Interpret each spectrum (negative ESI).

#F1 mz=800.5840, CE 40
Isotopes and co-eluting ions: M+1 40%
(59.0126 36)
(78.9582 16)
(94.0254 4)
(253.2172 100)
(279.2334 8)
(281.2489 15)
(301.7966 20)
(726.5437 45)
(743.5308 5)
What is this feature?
C44H83NO9P-; most likely C42H80NO7P as [M+CH3COO]-. No structure assigned. Likely class: Glycerophospholipids. Confidence 0.94. Eluted at 334 s.
Peak assignments: 78.9582 O3P-; 253.2172 C16H29O2-; 279.2334 C18H31O2-; 281.2489 C18H33O2-; 726.5437 C41H77NO7P- (C3H6O2 lost)

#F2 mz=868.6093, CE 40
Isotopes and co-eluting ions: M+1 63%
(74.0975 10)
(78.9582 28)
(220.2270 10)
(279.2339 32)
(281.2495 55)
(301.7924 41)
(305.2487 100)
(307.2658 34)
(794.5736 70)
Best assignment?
Fragments are those of a phosphatidylcholine. Mass fits PC 18:1_20:3, C46H84NO8P, as [M+CH3COO]-. Eluted at 335 s.
Peak assignments: 74.0975 C4H12N-; 78.9582 O3P-; 305.2487 C20H33O2-

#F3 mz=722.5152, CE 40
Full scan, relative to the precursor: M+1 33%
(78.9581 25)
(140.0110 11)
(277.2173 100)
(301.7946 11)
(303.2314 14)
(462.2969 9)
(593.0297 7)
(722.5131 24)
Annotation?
C41H73NO7P-; most likely C41H74NO7P as [M-H]-. No structure assigned. Confidence 0.97. Eluted at 335 s.
Peak assignments: 78.9581 O3P-; 140.0110 C2H7NO4P-; 277.2173 C18H29O2-; 462.2969 C23H45NO6P-; 722.5131 precursor

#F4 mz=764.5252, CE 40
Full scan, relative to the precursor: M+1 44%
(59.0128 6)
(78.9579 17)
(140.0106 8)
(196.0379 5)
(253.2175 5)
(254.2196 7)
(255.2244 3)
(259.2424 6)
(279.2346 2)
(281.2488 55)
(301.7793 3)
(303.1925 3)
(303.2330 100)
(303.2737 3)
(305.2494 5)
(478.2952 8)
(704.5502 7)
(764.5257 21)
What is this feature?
Head-group and chain ions give phosphatidylethanolamine: PE 18:1_20:4, C43H76NO8P, [M-H]-. Eluted at 335 s.
Peak assignments: 59.0128 C2H3O2-; 78.9579 O3P-; 140.0106 C2H7NO4P-; 196.0379 C5H11NO5P-; 253.2175 C16H29O2-; 259.2424 C19H31-; 281.2488 C18H33O2-; 303.2330 C20H31O2-; 764.5257 precursor

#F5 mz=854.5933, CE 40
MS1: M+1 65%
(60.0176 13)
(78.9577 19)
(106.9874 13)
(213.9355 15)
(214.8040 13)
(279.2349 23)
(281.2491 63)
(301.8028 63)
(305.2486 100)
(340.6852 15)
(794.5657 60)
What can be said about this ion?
Lipid: PC 18:1_20:3 (C46H84NO8P, [M+HCOO]-). Eluted at 335 s.
Peak assignments: 305.2486 C20H33O2-

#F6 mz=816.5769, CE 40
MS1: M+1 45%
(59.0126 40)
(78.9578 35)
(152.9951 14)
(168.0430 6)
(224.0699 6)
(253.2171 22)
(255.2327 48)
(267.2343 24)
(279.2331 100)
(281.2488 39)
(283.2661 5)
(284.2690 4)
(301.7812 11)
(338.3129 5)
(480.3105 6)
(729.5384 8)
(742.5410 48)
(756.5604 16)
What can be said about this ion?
C44H83NO10P-; most likely C42H80NO8P as [M+CH3COO]-. No structure assigned. Confidence 0.96. Eluted at 336 s.
Peak assignments: 152.9951 C3H6O5P-; 168.0430 C4H11NO4P-; 224.0699 C7H15NO5P-; 253.2171 C16H29O2-; 255.2327 C16H31O2-; 279.2331 C18H31O2-; 281.2488 C18H33O2-

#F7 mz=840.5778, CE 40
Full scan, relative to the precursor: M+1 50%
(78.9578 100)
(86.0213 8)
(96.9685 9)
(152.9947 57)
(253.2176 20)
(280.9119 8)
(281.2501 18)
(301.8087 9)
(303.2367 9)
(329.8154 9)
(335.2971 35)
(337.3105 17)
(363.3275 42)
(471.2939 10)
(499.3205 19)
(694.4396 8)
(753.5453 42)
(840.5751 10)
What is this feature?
Fragments are those of a phosphatidylserine. Mass fits PS 16:1_24:2, C46H84NO10P, as [M-H]-. Chain lengths come from the fragments; sn-positions and double-bond positions are open. Eluted at 336 s.
Peak assignments: 96.9685 H2O4P-; 152.9947 C3H6O5P-; 253.2176 C16H29O2-; 337.3105 C22H41O2-; 840.5751 precursor

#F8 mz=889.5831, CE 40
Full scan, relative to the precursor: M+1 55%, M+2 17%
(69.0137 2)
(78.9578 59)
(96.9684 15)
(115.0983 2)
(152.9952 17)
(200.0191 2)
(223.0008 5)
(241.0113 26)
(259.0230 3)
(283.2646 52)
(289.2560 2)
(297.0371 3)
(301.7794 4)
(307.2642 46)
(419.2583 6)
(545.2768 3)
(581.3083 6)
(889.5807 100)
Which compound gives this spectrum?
Head-group and chain ions give phosphatidylinositol: PI 18:0_20:2, C47H87O13P, [M-H]-. Eluted at 336 s.
Peak assignments: 152.9952 C3H6O5P-; 223.0008 C6H8O7P-; 241.0113 C6H10O8P-; 283.2646 C18H35O2-; 297.0371 C9H14O9P-; 307.2642 C20H35O2-; 419.2583 C28H35O3-; 581.3083 C27H50O11P-; 889.5807 precursor

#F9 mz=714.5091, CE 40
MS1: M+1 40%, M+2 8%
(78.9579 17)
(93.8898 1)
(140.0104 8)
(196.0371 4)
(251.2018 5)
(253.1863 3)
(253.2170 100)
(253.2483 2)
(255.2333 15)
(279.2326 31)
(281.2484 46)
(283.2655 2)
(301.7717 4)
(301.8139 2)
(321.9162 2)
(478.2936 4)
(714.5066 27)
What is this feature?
PE 16:1_18:1, C39H74NO8P, [M-H]-; phosphatidylethanolamine by its class-specific fragments. Chain lengths come from the fragments; sn-positions and double-bond positions are open. Eluted at 337 s.
Peak assignments: 251.2018 C16H27O2-; 253.2170 C16H29O2-; 255.2333 C16H31O2-; 279.2326 C18H31O2-; 281.2484 C18H33O2-; 478.2936 C23H45NO7P-; 714.5066 precursor

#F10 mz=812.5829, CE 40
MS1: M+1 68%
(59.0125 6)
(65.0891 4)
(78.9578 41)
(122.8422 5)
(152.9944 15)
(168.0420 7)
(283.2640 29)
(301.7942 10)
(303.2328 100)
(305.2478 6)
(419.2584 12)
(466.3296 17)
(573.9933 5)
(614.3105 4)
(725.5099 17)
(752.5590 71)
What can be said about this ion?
C45H83NO9P-; most likely C44H82NO7P as [M+HCOO]-. No structure assigned. Confidence 0.94. Eluted at 337 s.
Peak assignments: 168.0420 C4H11NO4P-; 283.2640 C18H35O2-; 303.2328 C20H31O2-; 305.2478 C20H33O2-; 419.2584 C28H35O3-; 466.3296 C23H49NO6P-; 725.5099 C41H74O8P- (C4H9NO lost); 752.5590 C43H79NO7P- (C2H4O2 lost)

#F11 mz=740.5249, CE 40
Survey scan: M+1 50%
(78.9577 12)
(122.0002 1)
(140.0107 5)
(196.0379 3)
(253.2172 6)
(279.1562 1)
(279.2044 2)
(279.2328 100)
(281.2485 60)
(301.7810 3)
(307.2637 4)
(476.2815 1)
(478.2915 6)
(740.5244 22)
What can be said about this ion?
Lipid: PE 18:1_18:2 (C41H76NO8P, [M-H]-). Eluted at 337 s.
Peak assignments: 140.0107 C2H7NO4P-; 253.2172 C16H29O2-; 279.2328 C18H31O2-; 281.2485 C18H33O2-; 307.2637 C20H35O2-; 478.2915 C23H45NO7P-; 740.5244 precursor

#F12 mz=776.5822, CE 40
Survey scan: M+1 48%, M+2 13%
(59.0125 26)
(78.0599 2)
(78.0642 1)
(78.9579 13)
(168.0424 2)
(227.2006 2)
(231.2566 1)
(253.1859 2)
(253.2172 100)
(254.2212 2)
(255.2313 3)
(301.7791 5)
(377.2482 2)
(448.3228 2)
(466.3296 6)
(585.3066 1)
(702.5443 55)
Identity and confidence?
C42H83NO9P-; most likely C40H80NO7P as [M+CH3COO]-. No structure assigned. Confidence 1.00. Eluted at 338 s.
Peak assignments: 253.2172 C16H29O2-; 466.3296 C23H49NO6P-; 702.5443 C39H77NO7P- (C3H6O2 lost)

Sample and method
Sample origin: Homo sapiens; Rickettsia parkeri
Mass spectrometer: Thermo Q Exactive HF hybrid Orbitrap
Material: A549 cells
Treatment: Rickettsia parkeri infection
Time: 4 days
Strain: A549
Title: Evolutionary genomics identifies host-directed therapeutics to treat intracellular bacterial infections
